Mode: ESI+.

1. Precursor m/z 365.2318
> 81.0699; 12 (C6H9+)
> 95.0491; 9 (C6H7O+)
> 95.0855; 11 (C7H11+)
> 107.0855; 13 (C8H11+)
> 109.1013; 18 (C8H13+)
> 119.0856; 12 (C9H11+)
> 121.1012; 18
> 123.0441; 40 (C7H7O2+)
> 125.0961; 11 (C8H13O+)
> 133.1011; 9 (C10H13+)
> 141.0547; 15 (C7H9O3+)
> 143.1068; 12 (C8H15O2+)
> 145.1012; 8 (C11H13+)
> 147.1169; 14 (C11H15+)
> 149.1325; 13 (C11H17+)
> 187.1481; 9 (C14H19+ loss of C7H14O5)
> 189.1638; 24 (C14H21+ loss of C7H12O5)
> 198.1127; 8
> 203.1066; 7 (C13H15O2+ loss of C8H18O3)
> 205.1588; 7 (C14H21O+ loss of C7H12O4)
> 207.1743; 11 (C14H23O+ loss of C7H10O4)
> 221.1172; 15 (C13H17O3+ loss of C8H16O2)
> 293.1900; 6 (C21H25O+ loss of H8O4)
> 311.2005; 18 (C21H27O2+ loss of 3 H2O)
> 329.2109; 40 (C21H29O3+ loss of 2 H2O)
> 347.2214; 48 (C21H31O4+ loss of H2O)
> 348.2240; 7
> 365.2322; 100 (C21H33O5+ (precursor))
Result: The ion is C21H33O5+. Retention time: 5.2 min.

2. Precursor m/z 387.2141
> 163.0364; 1 (C7H8NaO3+)
> 247.1669; 19 (C14H24NaO2+ loss of C7H8O3)
> 248.1703; 2
> 346.0212; 2
> 368.2667; 1
> 387.2139; 100 (C21H32NaO5+ (precursor))
Result: Ion C21H32NaO5+, likely [M+Na]+ of C21H32O5; structure open. Retention time: 5.3 min.
Structure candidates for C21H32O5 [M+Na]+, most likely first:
Talarolutin B, CC1CC(=O)C2=C(O1)OC1(C)CCC3C(C)(C)C(O)CC(O)C3(C)C1C2: 0.21
Tricycloalternarene 6a, CC(CCC(O)C(C)(C)O)C1=CCC2(C)OC3=C(CC12)C(=O)CCC3O: 0.11
Tricycloalternarene E, CC(CO)CCCC(C)C1=CCC2(C)OC3=C(CC12O)C(=O)C(O)CC3: 0.11
Tricycloalternarene 6b, CC(CCC(O)C(C)(C)O)C1=CCC2(C)OC3=C(CC12)C(=O)C(O)CC3: 0.08
something else: 0.49

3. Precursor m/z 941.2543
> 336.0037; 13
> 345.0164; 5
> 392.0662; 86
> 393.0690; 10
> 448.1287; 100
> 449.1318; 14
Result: Not annotated. Retention time: 5.3 min.

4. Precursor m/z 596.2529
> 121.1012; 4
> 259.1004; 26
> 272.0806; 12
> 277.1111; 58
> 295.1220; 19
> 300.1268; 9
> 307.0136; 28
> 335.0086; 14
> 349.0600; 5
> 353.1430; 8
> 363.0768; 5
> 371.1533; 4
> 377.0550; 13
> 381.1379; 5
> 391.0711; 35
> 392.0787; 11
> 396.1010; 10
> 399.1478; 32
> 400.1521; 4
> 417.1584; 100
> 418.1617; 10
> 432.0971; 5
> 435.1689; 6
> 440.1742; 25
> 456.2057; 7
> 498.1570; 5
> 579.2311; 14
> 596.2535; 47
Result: No confident match or formula. Retention time: 5.3 min.

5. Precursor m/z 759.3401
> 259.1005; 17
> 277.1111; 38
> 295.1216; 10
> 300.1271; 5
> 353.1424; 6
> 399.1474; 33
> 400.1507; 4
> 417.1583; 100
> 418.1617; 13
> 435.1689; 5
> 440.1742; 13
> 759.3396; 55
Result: No annotation. Retention time: 5.3 min.

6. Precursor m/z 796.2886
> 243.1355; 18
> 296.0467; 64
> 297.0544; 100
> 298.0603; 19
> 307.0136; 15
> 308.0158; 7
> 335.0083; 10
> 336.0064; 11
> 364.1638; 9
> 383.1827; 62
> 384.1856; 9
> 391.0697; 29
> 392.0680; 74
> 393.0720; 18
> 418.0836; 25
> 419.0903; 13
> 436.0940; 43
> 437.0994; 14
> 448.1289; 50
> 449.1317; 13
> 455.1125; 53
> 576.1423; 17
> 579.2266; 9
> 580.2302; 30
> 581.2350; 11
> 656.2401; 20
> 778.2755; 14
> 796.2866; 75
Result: No confident match or formula. Retention time: 5.3 min.

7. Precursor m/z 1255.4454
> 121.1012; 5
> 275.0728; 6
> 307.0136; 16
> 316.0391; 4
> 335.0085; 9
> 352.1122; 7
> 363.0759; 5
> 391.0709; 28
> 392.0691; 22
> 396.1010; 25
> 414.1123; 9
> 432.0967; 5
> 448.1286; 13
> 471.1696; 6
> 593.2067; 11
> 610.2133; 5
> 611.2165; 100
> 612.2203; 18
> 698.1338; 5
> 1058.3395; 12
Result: Unknown. Retention time: 5.3 min.

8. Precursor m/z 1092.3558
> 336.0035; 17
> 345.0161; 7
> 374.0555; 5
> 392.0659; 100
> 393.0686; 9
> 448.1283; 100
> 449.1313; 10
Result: Unassigned. Retention time: 5.3 min.

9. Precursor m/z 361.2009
> 81.0699; 7 (C6H9+)
> 95.0492; 22 (C6H7O+)
> 95.0856; 13 (C7H11+)
> 119.0857; 10 (C9H11+)
> 121.1012; 10
> 123.0441; 82 (C7H7O2+)
> 133.1014; 7 (C10H13+)
> 141.0546; 16 (C7H9O3+)
> 145.1013; 16 (C11H13+)
> 147.1169; 16 (C11H15+)
> 175.1121; 8 (C12H15O+ loss of C9H14O4)
> 175.1482; 11 (C13H19+ loss of C8H10O5)
> 201.0912; 17 (C13H13O2+ loss of C8H16O3)
> 201.1274; 11 (C14H17O+ loss of C7H12O4)
> 203.1432; 29 (C14H19O+ loss of C7H10O4)
> 215.1432; 10 (C15H19O+ loss of C6H10O4)
> 221.1170; 9 (C13H17O3+ loss of C8H12O2)
> 221.1529; 14 (C14H21O2+ loss of C7H8O3)
> 269.1539; 6 (C18H21O2+ loss of C3H8O3)
> 279.1742; 14 (C20H23O+ loss of CH6O4)
> 287.1642; 8 (C18H23O3+ loss of C3H6O2)
> 297.1845; 30 (C20H25O2+ loss of CH2O2 + H2O)
> 307.1691; 16 (C21H23O2+ loss of 3 H2O)
> 315.1952; 10 (C20H27O3+ loss of CH2O2)
> 325.1798; 36 (C21H25O3+ loss of 2 H2O)
> 343.1903; 100 (C21H27O4+ loss of H2O)
> 344.1933; 15
> 361.2008; 21 (C21H29O5+ (precursor))
Result: The ion is C21H29O5+. Likely class: Prenol lipids. Retention time: 5.4 min.

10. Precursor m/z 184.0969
> 72.0808; 2 (C4H10N+ loss of C5H4O3)
> 81.0698; 2 (C6H9+ loss of C3H5NO3)
> 83.0491; 2 (C5H7O+ loss of C4H7NO2)
> 93.0699; 2 (C7H9+ loss of C2H5NO3)
> 97.0648; 4 (C6H9O+ loss of C3H5NO2)
> 111.0439; 2 (C6H7O2+ loss of C3H7NO)
> 111.0805; 2 (C7H11O+ loss of C2H3NO2)
> 121.0648; 3 (C8H9O+ loss of CH5NO2)
> 121.1012; 2
> 123.0441; 3 (C7H7O2+ loss of C2H7NO)
> 124.0756; 2 (C7H10NO+ loss of C2H4O2)
> 125.0235; 2 (C6H5O3+ loss of C3H9N)
> 125.0597; 27 (C7H9O2+ loss of C2H5NO)
> 139.0754; 38 (C8H11O2+ loss of CH3NO)
> 140.0789; 2
> 141.0546; 8 (C7H9O3+ loss of C2H5N)
> 142.0494; 4 (C6H8NO3+ loss of C3H6)
> 142.0863; 4 (C7H12NO2+ loss of C2H2O)
> 157.0860; 4 (C8H13O3+ loss of HCN)
> 165.0910; 3
> 166.0860; 10 (C9H12NO2+ loss of H2O)
> 167.0703; 22 (C9H11O3+ loss of NH3)
> 184.0967; 100 (C9H14NO3+ (precursor))
Result: Ion C9H14NO3+, likely [M+H]+ of C9H13NO3; structure open. Retention time: 5.4 min.
Structure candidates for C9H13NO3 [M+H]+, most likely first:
3-Aipta, CC(=O)C1=C(O)C(C(C)C)NC1=O: 0.15
something else: 0.85

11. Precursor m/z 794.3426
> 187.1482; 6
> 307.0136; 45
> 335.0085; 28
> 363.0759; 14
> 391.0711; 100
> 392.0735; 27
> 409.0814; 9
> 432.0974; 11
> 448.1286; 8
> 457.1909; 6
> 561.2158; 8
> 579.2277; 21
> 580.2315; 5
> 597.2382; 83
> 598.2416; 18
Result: No annotation. Retention time: 5.4 min.

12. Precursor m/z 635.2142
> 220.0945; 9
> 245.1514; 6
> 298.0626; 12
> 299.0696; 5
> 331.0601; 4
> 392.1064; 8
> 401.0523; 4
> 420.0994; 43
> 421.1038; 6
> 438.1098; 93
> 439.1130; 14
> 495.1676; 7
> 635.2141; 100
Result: No confident match or formula. Retention time: 5.4 min.

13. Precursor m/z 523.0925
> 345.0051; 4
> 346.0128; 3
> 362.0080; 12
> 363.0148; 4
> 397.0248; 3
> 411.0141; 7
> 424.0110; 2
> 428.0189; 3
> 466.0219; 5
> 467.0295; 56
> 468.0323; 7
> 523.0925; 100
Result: Not annotated. Retention time: 5.4 min.

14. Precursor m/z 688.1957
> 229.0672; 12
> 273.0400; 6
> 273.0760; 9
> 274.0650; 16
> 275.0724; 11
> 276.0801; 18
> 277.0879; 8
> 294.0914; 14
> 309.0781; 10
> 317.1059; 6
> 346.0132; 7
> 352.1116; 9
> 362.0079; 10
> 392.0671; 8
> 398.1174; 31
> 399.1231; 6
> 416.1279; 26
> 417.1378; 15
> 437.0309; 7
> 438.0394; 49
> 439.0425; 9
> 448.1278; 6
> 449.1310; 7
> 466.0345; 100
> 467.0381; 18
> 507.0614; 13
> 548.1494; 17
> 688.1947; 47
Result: No confident match or formula. Retention time: 5.4 min.

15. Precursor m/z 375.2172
> 67.0544; 16 (C5H7+)
> 69.0700; 17 (C5H9+)
> 81.0699; 30 (C6H9+)
> 95.0492; 33 (C6H7O+)
> 95.0855; 42 (C7H11+)
> 107.0855; 22 (C8H11+)
> 109.1012; 43 (C8H13+)
> 119.0855; 19 (C9H11+)
> 121.1012; 19
> 123.0441; 54 (C7H7O2+)
> 133.1013; 18 (C10H13+)
> 145.1012; 21 (C11H13+)
> 147.1168; 25 (C11H15+)
> 155.0704; 20 (C8H11O3+)
> 221.1531; 19 (C14H21O2+ loss of C8H10O3)
> 235.1323; 23 (C14H19O3+ loss of C8H12O2)
> 250.2528; 24
> 268.2635; 20
> 279.1268; 23
> 279.2318; 42
> 297.1851; 18 (C20H25O2+ loss of C2H6O3)
> 297.2398; 21
> 314.2690; 42
> 329.2109; 100 (C21H29O3+ loss of CH2O2)
> 330.2140; 16
> 334.9961; 20
> 357.2062; 23 (C22H29O4+ loss of H2O)
> 375.2189; 59 (C22H31O5+ (precursor))
Result: Ion C22H31O5+, likely [M+H]+ of C22H30O5; structure open. Likely class: Prenol lipids. Retention time: 5.4 min.

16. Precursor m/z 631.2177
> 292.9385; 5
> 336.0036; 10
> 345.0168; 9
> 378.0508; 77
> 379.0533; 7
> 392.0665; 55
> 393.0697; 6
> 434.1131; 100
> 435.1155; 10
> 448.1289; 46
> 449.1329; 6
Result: No confident match or formula. Retention time: 5.4 min.

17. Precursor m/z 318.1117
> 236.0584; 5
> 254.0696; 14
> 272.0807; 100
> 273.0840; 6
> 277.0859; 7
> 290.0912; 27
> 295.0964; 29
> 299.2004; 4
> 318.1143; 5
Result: No annotation. Retention time: 5.4 min.

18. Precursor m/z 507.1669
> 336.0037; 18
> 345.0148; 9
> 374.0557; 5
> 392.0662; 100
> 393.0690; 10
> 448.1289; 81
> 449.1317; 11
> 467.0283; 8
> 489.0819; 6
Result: Unassigned. Retention time: 5.4 min.

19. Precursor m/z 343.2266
> 67.0543; 15 (C5H7+)
> 81.0699; 7 (C6H9+)
> 95.0491; 19 (C6H7O+)
> 105.0699; 4 (C8H9+)
> 107.0855; 10 (C8H11+)
> 109.1012; 100 (C8H13+)
> 110.1045; 5
> 119.0855; 7 (C9H11+)
> 123.0440; 24 (C7H7O2+)
> 125.0597; 5 (C7H9O2+)
> 133.1011; 8 (C10H13+)
> 145.1012; 12 (C11H13+ loss of C11H18O3)
> 147.1168; 11 (C11H15+ loss of C11H16O3)
> 155.0702; 13 (C8H11O3+ loss of C14H20)
> 187.1481; 11 (C14H19+ loss of C8H12O3)
> 189.1637; 11 (C14H21+ loss of C8H10O3)
> 201.1273; 5 (C14H17O+ loss of C8H14O2)
> 201.1635; 5 (C15H21+ loss of C7H10O3)
> 211.1116; 4 (C15H15O+ loss of C7H16O2)
> 235.1325; 5 (C14H19O3+ loss of C8H12)
> 255.1380; 5 (C17H19O2+ loss of C5H12O)
> 261.1482; 8 (C16H21O3+ loss of C6H10)
> 283.2054; 6 (C20H27O+ loss of C2H4O2)
> 287.1640; 6 (C18H23O3+ loss of C4H8)
> 293.1897; 8 (C21H25O+ loss of CH6O2)
> 311.2002; 9 (C21H27O2+ loss of CH4O)
> 325.2161; 8 (C22H29O2+ loss of H2O)
> 343.2269; 29 (C22H31O3+ (precursor))
Result: The ion is C22H31O3+. Likely class: Prenol lipids. Retention time: 5.5 min.

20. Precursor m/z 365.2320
> 95.0491; 5 (C6H7O+)
> 107.0855; 4 (C8H11+)
> 123.0441; 8 (C7H7O2+)
> 137.0597; 12 (C8H9O2+)
> 141.0546; 9 (C7H9O3+)
> 149.1325; 7 (C11H17+)
> 151.0753; 9 (C9H11O2+)
> 177.0911; 9 (C11H13O2+ loss of C10H20O3)
> 179.0703; 29 (C10H11O3+ loss of C11H22O2)
> 197.0809; 100 (C10H13O4+ loss of C11H20O)
> 198.0844; 6
> 198.1124; 5
> 215.0913; 9 (C10H15O5+ loss of C11H18)
> 223.0963; 7 (C12H15O4+ loss of C9H18O)
> 346.2094; 4
Result: Ion C21H33O5+, likely [M+H]+ of C21H32O5; structure open. Retention time: 5.5 min.
Structure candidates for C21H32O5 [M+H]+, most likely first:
CC(C)=CCCC(C)=CC1CC(C)(O)C(CC2=C(O)CCC(O)C2=O)O1: 0.22
something else: 0.78

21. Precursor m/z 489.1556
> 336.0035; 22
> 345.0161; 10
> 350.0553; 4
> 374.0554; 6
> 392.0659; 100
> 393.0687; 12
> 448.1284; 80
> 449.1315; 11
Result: Unknown. Retention time: 5.5 min.

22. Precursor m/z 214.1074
> 57.0702; 12 (C4H9+ loss of C6H7NO4)
> 85.0648; 7 (C5H9O+ loss of C5H7NO3)
> 86.0964; 7 (C5H12N+ loss of C5H4O4)
> 102.0008; 7
> 137.0598; 7 (C8H9O2+ loss of C2H7NO2)
> 151.0753; 9 (C9H11O2+ loss of CH5NO2)
> 172.0968; 100 (C8H14NO3+ loss of C2H2O)
> 173.1003; 5
> 179.0703; 16 (C10H11O3+ loss of H2O + NH3)
> 196.0968; 4 (C10H14NO3+ loss of H2O)
> 197.0808; 30 (C10H13O4+ loss of NH3)
> 214.1072; 20 (C10H16NO4+ (precursor))
Result: The ion is C10H16NO4+. Retention time: 5.5 min.

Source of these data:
Species: Alternaria
MS platform: Q Exactive
Study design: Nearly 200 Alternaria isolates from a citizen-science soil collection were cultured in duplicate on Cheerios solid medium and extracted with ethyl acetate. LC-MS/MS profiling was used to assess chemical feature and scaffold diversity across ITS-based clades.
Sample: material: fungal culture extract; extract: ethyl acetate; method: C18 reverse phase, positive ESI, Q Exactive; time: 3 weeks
Project: Chemical and Genetic Fungal Diversity
